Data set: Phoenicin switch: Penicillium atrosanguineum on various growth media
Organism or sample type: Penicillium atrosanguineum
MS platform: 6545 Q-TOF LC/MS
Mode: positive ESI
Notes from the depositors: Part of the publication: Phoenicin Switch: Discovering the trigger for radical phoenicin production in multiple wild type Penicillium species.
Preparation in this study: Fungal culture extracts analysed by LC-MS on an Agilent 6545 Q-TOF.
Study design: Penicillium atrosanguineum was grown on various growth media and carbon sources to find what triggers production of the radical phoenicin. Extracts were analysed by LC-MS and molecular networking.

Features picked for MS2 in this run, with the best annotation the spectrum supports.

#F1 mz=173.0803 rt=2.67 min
43.0177 39
67.0550 29
71.0500 44 C4H7O+
81.0700 183 C6H9+ loss of C2H4O4
85.0645 867 C5H9O+ loss of C3H4O3
95.0494 50 C6H7O+ loss of C2H6O3
96.9605 77
109.0648 338 C7H9O+ loss of CH2O2 + H2O
113.0597 197 C6H9O2+ loss of C2H4O2
127.0748 999 C7H11O2+ loss of CH2O2
137.0594 138 C8H9O2+ loss of 2 H2O
155.0697 501 C8H11O3+ loss of H2O
Assignment: Likely formula C8H12O4 ([M+H]+, ion C8H13O4+).

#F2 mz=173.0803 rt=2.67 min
43.0177 172 C2H3O+
55.9336 38
57.0332 26
67.0538 72 C5H7+
71.0491 99 C4H7O+
77.0370 20
79.0542 53 C6H7+ loss of C2H6O4
81.0699 327 C6H9+ loss of C2H4O4
85.0645 999 C5H9O+ loss of C3H4O3
91.0535 36
95.0480 46
96.9604 34
109.0646 242 C7H9O+ loss of CH2O2 + H2O
113.0597 60 C6H9O2+ loss of C2H4O2
127.0750 28
Assignment: The ion is C8H13O4+.

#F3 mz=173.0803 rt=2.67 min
41.0378 523 C3H5+
43.0176 763 C2H3O+
43.0542 95 C3H7+
45.0336 40
53.0380 319 C4H5+
55.0531 88
55.9332 94
56.9423 53
65.0384 257 C5H5+
66.0461 78
67.0536 999 C5H7+
71.0493 101 C4H7O+
77.0387 142 C6H5+ loss of C2H8O4
79.0538 607 C6H7+ loss of C2H6O4
81.0697 151 C6H9+ loss of C2H4O4
85.0644 476 C5H9O+ loss of C3H4O3
91.0533 68 C7H7+ loss of CH6O4
109.0642 38
Assignment: Likely formula C8H12O4 ([M+H]+, ion C8H13O4+).

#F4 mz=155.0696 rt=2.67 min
43.0175 359 C2H3O+
55.0557 64
67.0528 170
69.0340 54 C4H5O+ loss of C4H6O2
77.0365 88
81.0698 793 C6H9+ loss of C2H2O3
85.0642 727 C5H9O+ loss of C3H2O2
91.0544 88 C7H7+ loss of CH2O2 + H2O
93.0706 103 C7H9+ loss of CH2O3
95.0501 287 C6H7O+ loss of C2H4O2
109.0648 999 C7H9O+ loss of CH2O2
111.0801 56 C7H11O+ loss of CO2
112.0122 54
113.0579 236
113.9656 51
127.0742 157
137.0599 418 C8H9O2+ loss of H2O
155.0690 398 C8H11O3+ (precursor)
Assignment: The ion is C8H11O3+.

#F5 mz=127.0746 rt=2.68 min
41.0377 47 C3H5+ loss of C4H6O2
43.0176 79 C2H3O+ loss of C5H8O
43.0542 29
53.0378 34
55.0015 39
55.0552 54 C4H7+ loss of C3H4O2
56.9646 25
57.0326 52 C3H5O+ loss of C4H6O
67.0529 88
71.0493 36
77.0385 22
78.9860 21
79.0538 46 C6H7+ loss of CH4O2
81.0699 254 C6H9+ loss of CH2O2
85.0642 999 C5H9O+ loss of C2H2O
96.9604 30
109.0642 176 C7H9O+ loss of H2O
127.0740 67 C7H11O2+ (precursor)
Assignment: The ion is C7H11O2+.

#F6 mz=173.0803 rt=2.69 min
43.0180 70 C2H3O+
67.0538 32
72.9364 23
81.0701 160 C6H9+ loss of C2H4O4
85.0645 999 C5H9O+ loss of C3H4O3
95.0498 29
96.9607 88
101.9396 39
109.0648 365 C7H9O+ loss of CH2O2 + H2O
113.0597 217 C6H9O2+ loss of C2H4O2
127.0752 957 C7H11O2+ loss of CH2O2
137.0590 130 C8H9O2+ loss of 2 H2O
155.0694 609 C8H11O3+ loss of H2O
Assignment: Likely formula C8H12O4 ([M+H]+, ion C8H13O4+).

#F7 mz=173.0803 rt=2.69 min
41.0379 706 C3H5+
43.0177 999 C2H3O+
43.0542 241 C3H7+
45.0335 162 C2H5O+
53.0382 517 C4H5+
55.0172 54 C3H3O+
55.0536 125 C4H7+
55.9339 237
56.9415 102
65.0385 239 C5H5+
66.0460 54
67.0542 692 C5H7+
77.0387 133 C6H5+ loss of C2H8O4
79.0542 682 C6H7+ loss of C2H6O4
81.0702 376 C6H9+ loss of C2H4O4
85.0642 530 C5H9O+ loss of C3H4O3
91.0535 63 C7H7+ loss of CH6O4
109.0645 71 C7H9O+ loss of CH2O2 + H2O
Assignment: Likely formula C8H12O4 ([M+H]+, ion C8H13O4+).

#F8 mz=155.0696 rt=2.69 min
41.0380 55 C3H5+
43.0181 279 C2H3O+
53.0379 44 C4H5+
56.0496 46
57.0340 80 C3H5O+ loss of C5H6O2
71.0473 56
73.0774 70
79.0562 110
81.0702 170 C6H9+ loss of C2H2O3
85.0645 569 C5H9O+ loss of C3H2O2
95.0495 290 C6H7O+ loss of C2H4O2
96.9742 44
109.0647 999 C7H9O+ loss of CH2O2
113.0600 106 C6H9O2+ loss of C2H2O
113.9624 84
137.0222 171
137.0608 194 C8H9O2+ loss of H2O
155.0707 293 C8H11O3+ (precursor)
Assignment: The ion is C8H11O3+.

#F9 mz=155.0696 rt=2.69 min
41.0376 141 C3H5+
43.0176 710 C2H3O+
44.9966 91 CHO2+
53.0381 164 C4H5+
55.0545 108 C4H7+
65.0390 96 C5H5+ loss of C3H6O3
67.0535 433 C5H7+ loss of C3H4O3
71.0480 250
77.0387 179 C6H5+ loss of C2H6O3
79.0539 410 C6H7+ loss of C2H4O3
81.0700 999 C6H9+ loss of C2H2O3
85.0643 905 C5H9O+ loss of C3H2O2
91.0534 205 C7H7+ loss of CH2O2 + H2O
95.0499 390 C6H7O+ loss of C2H4O2
109.0652 571 C7H9O+ loss of CH2O2
113.0598 156 C6H9O2+ loss of C2H2O
134.9861 110
137.0047 76
Assignment: The ion is C8H11O3+.

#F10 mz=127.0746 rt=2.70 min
41.0375 28
43.0179 101 C2H3O+ loss of C5H8O
55.9338 50
56.9644 149
67.0550 80 C5H7+ loss of C2H4O2
70.0635 43
71.0497 58 C4H7O+ loss of C3H4O
74.9773 25
77.0387 29
79.0538 85 C6H7+ loss of CH4O2
81.0701 494 C6H9+ loss of CH2O2
85.0644 999 C5H9O+ loss of C2H2O
96.9607 34
109.0646 85 C7H9O+ loss of H2O
124.9864 54
127.0742 155 C7H11O2+ (precursor)
Assignment: The ion is C7H11O2+.

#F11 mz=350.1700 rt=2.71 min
83.0488 33
131.0591 38
173.0718 46 C10H9N2O+
186.0723 30
207.1022 39
232.0802 36
244.1435 54 C14H18N3O+
248.1355 39
260.1404 108 C14H18N3O2+ loss of C3H6O3
261.1597 30
268.1463 35
286.1262 31
286.1505 59
290.1499 999 C15H20N3O3+ loss of C2H4O2
314.1485 182 C17H20N3O3+ loss of 2 H2O
320.1643 35
332.1591 188 C17H22N3O4+ loss of H2O
350.1707 80 C17H24N3O5+ (precursor)
Assignment: Best ion formula, uncertain: C17H24N3O5+.

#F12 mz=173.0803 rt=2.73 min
55.9334 77
57.0321 27
81.0702 289 C6H9+ loss of C2H4O4
85.0645 973 C5H9O+ loss of C3H4O3
90.9745 30
95.0503 30
96.9610 353
99.0822 29
101.9404 172
103.9566 30
109.0647 374 C7H9O+ loss of CH2O2 + H2O
113.0596 299 C6H9O2+ loss of C2H4O2
113.9623 72
127.0749 999 C7H11O2+ loss of CH2O2
131.9514 39
132.0038 29
137.0611 143
155.0697 407 C8H11O3+ loss of H2O
Assignment: Likely formula C8H12O4 ([M+H]+, ion C8H13O4+).

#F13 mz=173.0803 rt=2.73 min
43.0181 146 C2H3O+
45.0337 28
55.9337 123
67.0533 108 C5H7+
71.0490 35
71.9798 26
79.0540 57 C6H7+ loss of C2H6O4
81.0703 394 C6H9+ loss of C2H4O4
85.0646 999 C5H9O+ loss of C3H4O3
90.9770 33
93.0698 31
95.0485 45 C6H7O+ loss of C2H6O3
96.9597 42
100.9322 42
101.9398 51
109.0648 116 C7H9O+ loss of CH2O2 + H2O
113.9661 21
127.0769 43
Assignment: Likely formula C8H12O4 ([M+H]+, ion C8H13O4+).

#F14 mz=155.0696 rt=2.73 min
43.0182 233 C2H3O+
55.0169 128 C3H3O+
67.0555 206
81.0703 427 C6H9+ loss of C2H2O3
85.0643 999 C5H9O+ loss of C3H2O2
91.0540 411 C7H7+ loss of CH2O2 + H2O
93.0698 93 C7H9+ loss of CH2O3
95.0482 338 C6H7O+ loss of C2H4O2
108.9780 64
109.0646 586 C7H9O+ loss of CH2O2
113.9404 151
155.0691 329 C8H11O3+ (precursor)
Assignment: The ion is C8H11O3+.

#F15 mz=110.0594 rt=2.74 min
41.0376 156 C3H5+ loss of C3H3NO
51.0225 183 C4H3+ loss of C2H5NO
51.9388 294
53.0380 115 C4H5+ loss of C2H3NO
55.9336 247
65.0368 158
66.0350 179 C4H4N+ loss of C2H4O
67.0416 999
67.0643 20
80.0498 292 C5H6N+ loss of CH2O
81.9345 59
94.0293 749 C5H4NO+ loss of CH4
Assignment: Likely formula C6H7NO ([M+H]+, ion C6H8NO+). Class: Pyridines and derivatives.
Possible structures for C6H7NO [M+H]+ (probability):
- 6-Methyl-3-hydroxypyridine, Cc1ccc(O)cn1 (17%)
- something else (83%)

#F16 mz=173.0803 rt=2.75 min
43.0180 62 C2H3O+
55.9332 21
72.9359 31
81.0702 204 C6H9+ loss of C2H4O4
85.0644 999 C5H9O+ loss of C3H4O3
85.9461 32
95.0485 31
96.9606 168
101.9397 78
109.0645 477 C7H9O+ loss of CH2O2 + H2O
113.0599 178 C6H9O2+ loss of C2H4O2
127.0746 809 C7H11O2+ loss of CH2O2
137.0582 90
142.9695 28
155.0693 259
Assignment: Likely formula C8H12O4 ([M+H]+, ion C8H13O4+).

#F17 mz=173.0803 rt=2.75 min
43.0176 159 C2H3O+
55.0535 28
55.9339 184
67.0549 53 C5H7+
71.0488 61 C4H7O+
79.0535 50 C6H7+ loss of C2H6O4
81.0701 373 C6H9+ loss of C2H4O4
85.0646 999 C5H9O+ loss of C3H4O3
86.0967 22
86.9530 20
95.0506 20
96.9606 39
101.9406 41
109.0649 192 C7H9O+ loss of CH2O2 + H2O
113.0625 25
127.0772 34
Assignment: Likely formula C8H12O4 ([M+H]+, ion C8H13O4+).

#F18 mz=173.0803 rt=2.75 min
41.0380 587 C3H5+
43.0178 999 C2H3O+
43.0544 101 C3H7+
45.0338 47 C2H5O+
53.0387 207 C4H5+
55.0530 196
55.9341 222
56.9409 115
57.0319 77
65.0380 142 C5H5+
67.0539 519 C5H7+
71.0487 83 C4H7O+
77.0387 152 C6H5+ loss of C2H8O4
79.0539 602 C6H7+ loss of C2H6O4
81.0701 277 C6H9+ loss of C2H4O4
85.0642 284 C5H9O+ loss of C3H4O3
91.0537 70 C7H7+ loss of CH6O4
116.0632 47
Assignment: Likely formula C8H12O4 ([M+H]+, ion C8H13O4+).

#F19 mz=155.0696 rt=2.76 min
43.0181 33
43.0543 29
61.0251 51
71.0500 27
72.9387 51
79.0539 133 C6H7+ loss of C2H4O3
81.0696 709 C6H9+ loss of C2H2O3
83.0489 42 C5H7O+ loss of C3H4O2
85.0644 999 C5H9O+ loss of C3H2O2
92.9596 33
94.9597 63
95.0489 120 C6H7O+ loss of C2H4O2
108.9634 22
109.0648 733 C7H9O+ loss of CH2O2
127.0746 195 C7H11O2+ loss of CO
137.0598 195 C8H9O2+ loss of H2O
155.0699 159 C8H11O3+ (precursor)
Assignment: The ion is C8H11O3+.

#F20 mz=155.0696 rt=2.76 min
43.0177 428 C2H3O+
43.0538 131 C3H7+
45.0337 85 C2H5O+
53.0381 325 C4H5+
55.0531 150
57.0341 64 C3H5O+ loss of C5H6O2
57.0690 102 C4H9+ loss of C4H2O3
67.0546 224 C5H7+ loss of C3H4O3
67.9340 134
71.0499 64 C4H7O+ loss of C4H4O2
72.9362 189
77.0379 109 C6H5+ loss of C2H6O3
79.0539 692 C6H7+ loss of C2H4O3
81.0699 999 C6H9+ loss of C2H2O3
85.0645 511 C5H9O+ loss of C3H2O2
91.0540 213 C7H7+ loss of CH2O2 + H2O
109.0647 347 C7H9O+ loss of CH2O2
119.0502 94 C8H7O+ loss of 2 H2O
Assignment: The ion is C8H11O3+.

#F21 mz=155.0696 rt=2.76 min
41.0384 455 C3H5+
43.0181 749 C2H3O+
43.0543 235 C3H7+
45.0337 271 C2H5O+
51.0217 44
53.0385 671 C4H5+
55.0188 383 C3H3O+
65.0390 223 C5H5+ loss of C3H6O3
66.0464 322
67.0528 177
67.9382 62
77.0387 582 C6H5+ loss of C2H6O3
79.0538 999 C6H7+ loss of C2H4O3
85.0640 187 C5H9O+ loss of C3H2O2
95.0476 185
Assignment: The ion is C8H11O3+.

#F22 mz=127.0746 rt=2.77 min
43.0180 121 C2H3O+ loss of C5H8O
55.0543 56 C4H7+ loss of C3H4O2
56.9643 61
67.0540 77 C5H7+ loss of C2H4O2
71.0494 46 C4H7O+ loss of C3H4O
79.0537 41 C6H7+ loss of CH4O2
81.0702 327 C6H9+ loss of CH2O2
85.0646 999 C5H9O+ loss of C2H2O
109.0649 111 C7H9O+ loss of H2O
124.9912 39
127.0748 99 C7H11O2+ (precursor)
Assignment: The ion is C7H11O2+.

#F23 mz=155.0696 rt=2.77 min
43.0179 146 C2H3O+
55.0528 23
57.0321 47
67.0533 36
71.0493 118 C4H7O+ loss of C4H4O2
79.0537 99 C6H7+ loss of C2H4O3
81.0702 829 C6H9+ loss of C2H2O3
85.0644 999 C5H9O+ loss of C3H2O2
86.0679 34
95.0476 29
99.0810 35
109.0649 888 C7H9O+ loss of CH2O2
113.0602 72 C6H9O2+ loss of C2H2O
127.0757 266 C7H11O2+ loss of CO
137.0599 74 C8H9O2+ loss of H2O
155.0728 45
Assignment: The ion is C8H11O3+.

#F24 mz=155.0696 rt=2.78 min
41.0386 81 C3H5+
43.0178 303 C2H3O+
43.0544 79 C3H7+
45.0326 47 C2H5O+
53.0382 168 C4H5+
55.0541 121 C4H7+
57.0341 65 C3H5O+ loss of C5H6O2
67.0535 249 C5H7+ loss of C3H4O3
69.0337 27
71.0490 113 C4H7O+ loss of C4H4O2
79.0541 568 C6H7+ loss of C2H4O3
81.0701 999 C6H9+ loss of C2H2O3
85.0646 481 C5H9O+ loss of C3H2O2
91.0551 21
109.0645 191 C7H9O+ loss of CH2O2
111.0807 40
Assignment: The ion is C8H11O3+.

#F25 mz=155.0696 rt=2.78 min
41.0380 999 C3H5+
43.0181 621 C2H3O+
43.0544 121 C3H7+
45.0335 219 C2H5O+
53.0382 604 C4H5+
54.0470 37
55.0551 126 C4H7+
57.0333 34
65.0388 204 C5H5+ loss of C3H6O3
66.0462 246
67.0549 138 C5H7+ loss of C3H4O3
69.0332 34
71.0485 56 C4H7O+ loss of C4H4O2
77.0386 419 C6H5+ loss of C2H6O3
79.0539 322 C6H7+ loss of C2H4O3
81.0706 71 C6H9+ loss of C2H2O3
101.0354 50
127.0548 34
Assignment: The ion is C8H11O3+.

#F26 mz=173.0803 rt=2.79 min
43.0180 49 C2H3O+
71.0490 23
81.0702 217 C6H9+ loss of C2H4O4
85.0647 999 C5H9O+ loss of C3H4O3
96.9606 37
109.0647 515 C7H9O+ loss of CH2O2 + H2O
113.0598 44 C6H9O2+ loss of C2H4O2
127.0748 923 C7H11O2+ loss of CH2O2
137.0609 121 C8H9O2+ loss of 2 H2O
155.0699 171 C8H11O3+ loss of H2O
Assignment: Likely formula C8H12O4 ([M+H]+, ion C8H13O4+).

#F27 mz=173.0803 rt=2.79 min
43.0182 154 C2H3O+
43.0537 58 C3H7+
53.0381 26
55.0539 42 C4H7+
55.9341 43
57.0328 30
59.0489 26
67.0539 114 C5H7+
69.0317 23
71.0491 104 C4H7O+
79.0542 152 C6H7+ loss of C2H6O4
81.0703 675 C6H9+ loss of C2H4O4
85.0646 999 C5H9O+ loss of C3H4O3
95.0498 32
96.9609 30
101.9406 25
109.0649 308 C7H9O+ loss of CH2O2 + H2O
127.0754 47 C7H11O2+ loss of CH2O2
Assignment: The ion is C8H13O4+.

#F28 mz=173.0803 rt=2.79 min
41.0381 999 C3H5+
43.0179 584 C2H3O+
43.0539 170 C3H7+
45.0337 111 C2H5O+
53.0383 503 C4H5+
55.0539 257 C4H7+
56.9412 107
57.0337 77 C3H5O+
59.0490 54 C3H7O+
65.0390 145 C5H5+
66.0463 155
67.0539 558 C5H7+
71.0485 169 C4H7O+
72.9385 58
77.0379 222 C6H5+ loss of C2H8O4
79.0542 853 C6H7+ loss of C2H6O4
81.0703 535 C6H9+ loss of C2H4O4
85.0646 170 C5H9O+ loss of C3H4O3
Assignment: Likely formula C8H12O4 ([M+H]+, ion C8H13O4+).

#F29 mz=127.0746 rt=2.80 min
43.0178 121 C2H3O+ loss of C5H8O
55.0014 23
55.0547 39
56.9644 98
57.0575 27
67.0537 47 C5H7+ loss of C2H4O2
79.0538 117 C6H7+ loss of CH4O2
81.0700 366 C6H9+ loss of CH2O2
85.0287 37
85.0644 999 C5H9O+ loss of C2H2O
109.0645 330 C7H9O+ loss of H2O
122.0289 30
127.0764 93 C7H11O2+ (precursor)
Assignment: The ion is C7H11O2+.
